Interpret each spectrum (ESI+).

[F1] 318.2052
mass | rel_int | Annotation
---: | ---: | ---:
300.1944 | 100 | C19H26NO2+
301.1980 | 20 | 
318.2043 | 10 | C19H28NO3+ precursor
ID: Level 4: C19H28NO3+. Elutes at 3.8 min.

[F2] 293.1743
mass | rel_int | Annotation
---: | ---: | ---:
229.1581 | 100 | C16H21O+
247.1667 | 84 | 
171.1186 | 48 | 
201.1631 | 46 | C15H21+
211.1476 | 39 | C16H19+
173.0967 | 35 | C12H13O+
145.1014 | 31 | C11H13+
159.1157 | 31 | C12H15+
230.1626 | 26 | 
248.1752 | 25 | C16H24O2+•
187.1461 | 25 | 
219.1765 | 25 | 
95.0882 | 23 | 
143.0864 | 22 | C11H11+
119.0863 | 20 | C9H11+
187.1120 | 17 | C13H15O+
169.1030 | 17 | 
123.0817 | 16 | 
217.1220 | 16 | C14H17O2+
185.1299 | 16 | 
109.1026 | 16 | 
105.0715 | 16 | 
ID: Ion C17H25O4+, likely [M+H]+ of C17H24O4; structure open. Estimated probability 0.95. Elutes at 4.1 min.
Ranked candidates for C17H24O4 [M+H]+: 0.37 Aquilarabietic acid K, CC1(C(=O)O)CCCC2(C)C3CCC(=O)CC3C(=O)CC12 | 0.06 CC1(C(=O)O)CCCC2(C)C3CCC(=O)C(O)=C3CCC12 | 0.04 CC1(C(=O)O)CCCC2(C)C1CCC13OC1C(=O)CCC23 | 0.53 something else

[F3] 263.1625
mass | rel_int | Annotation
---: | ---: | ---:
199.1472 | 100 | C15H19+
217.1596 | 50 | C15H21O+
123.0835 | 28 | 
124.0891 | 17 | 
199.1153 | 17 | 
121.1031 | 16 | 
200.1465 | 15 | 
159.1152 | 14 | 
217.1258 | 13 | 
105.0718 | 13 | 
157.1042 | 13 | 
175.1152 | 12 | 
145.1006 | 12 | C11H13+
119.0835 | 11 | 
149.0945 | 11 | 
151.1100 | 11 | 
131.0895 | 9 | 
199.0823 | 9 | 
137.0954 | 9 | C9H13O+
97.0736 | 8 | 
135.0735 | 8 | 
171.1257 | 8 | 
ID: Ion formula C16H23O3+; adduct and structure open. Estimated probability 0.93. Elutes at 4.4 min.

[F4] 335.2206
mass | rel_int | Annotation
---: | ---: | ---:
243.2095 | 100 | C18H27+
271.2030 | 96 | 
173.1321 | 93 | C13H17+
121.1021 | 91 | C9H13+
199.1472 | 50 | C15H19+
269.1518 | 48 | C18H21O2+
197.1331 | 46 | 
135.1170 | 46 | C10H15+
253.1939 | 44 | C19H25+
187.1492 | 44 | C14H19+
159.1172 | 38 | C12H15+
145.1006 | 37 | C11H13+
289.2167 | 36 | C19H29O2+
147.1167 | 36 | C11H15+
185.1329 | 35 | C14H17+
201.1616 | 33 | 
171.1187 | 30 | 
161.1342 | 30 | 
133.1031 | 23 | 
200.1549 | 23 | C15H20+•
107.0872 | 21 | 
244.2123 | 20 | 
ID: Ion C20H31O4+, likely [M+H]+ of C20H30O4; structure open. Estimated probability 0.91. Elutes at 4.4 min.
Ranked candidates for C20H30O4 [M+H]+: 0.11 C=CC1(C)CC(O)C2(CCC3C(C)(C(=O)O)CCCC3(C)C2=O)C1 | 0.10 CC1(C(=O)O)CCCC2(C)C3CCC4CC3(CCC12)CC4C(=O)O | 0.05 Agathic acid, C=C1CCC2C(C)(C(=O)O)CCCC2(C)C1CCC(C)=CC(=O)O | 0.04 CC12CCC3C4(C)CCCC(C)(C(=O)O)C4CCC3(C1)C(O)C2=O | 0.04 CC1C(=O)C23CCC4C(C)(C(=O)O)CCCC4(C)C2(O)CCC1C3 | 0.66 something else

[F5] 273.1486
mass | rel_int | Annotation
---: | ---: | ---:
227.1424 | 100 | C16H19O+
171.0801 | 77 | C12H11O+
133.0640 | 43 | C9H9O+
172.0840 | 31 | 
228.1476 | 29 | 
185.0917 | 21 | 
145.0649 | 20 | C10H9O+
199.1132 | 18 | 
147.0827 | 17 | 
171.1243 | 16 | 
131.0873 | 15 | 
159.1189 | 15 | 
175.1199 | 14 | 
143.0865 | 14 | C11H11+
198.1045 | 14 | C14H14O+•
197.1332 | 14 | C15H17+
213.1233 | 13 | 
173.0959 | 13 | C12H13O+
95.0867 | 12 | 
156.0963 | 12 | 
187.1162 | 12 | 
157.0994 | 12 | 
ID: Ion formula C17H21O3+; adduct and structure open. Estimated probability 0.96. Elutes at 4.3 min.
Ranked candidates for C17H20O3 [M+H]+: 0.21 COc1ccc2c(c1)CCC1=C2CCC(C(=O)O)C1C | 0.11 CC12CCC3c4ccc(O)cc4CCC3C1COC2=O | 0.68 something else

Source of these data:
Source given for the study: animalia
Instrument: maXis
Preparation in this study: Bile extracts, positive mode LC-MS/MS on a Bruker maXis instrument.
Method: positive mode LC-MS/MS, maXis
Material: bile
Data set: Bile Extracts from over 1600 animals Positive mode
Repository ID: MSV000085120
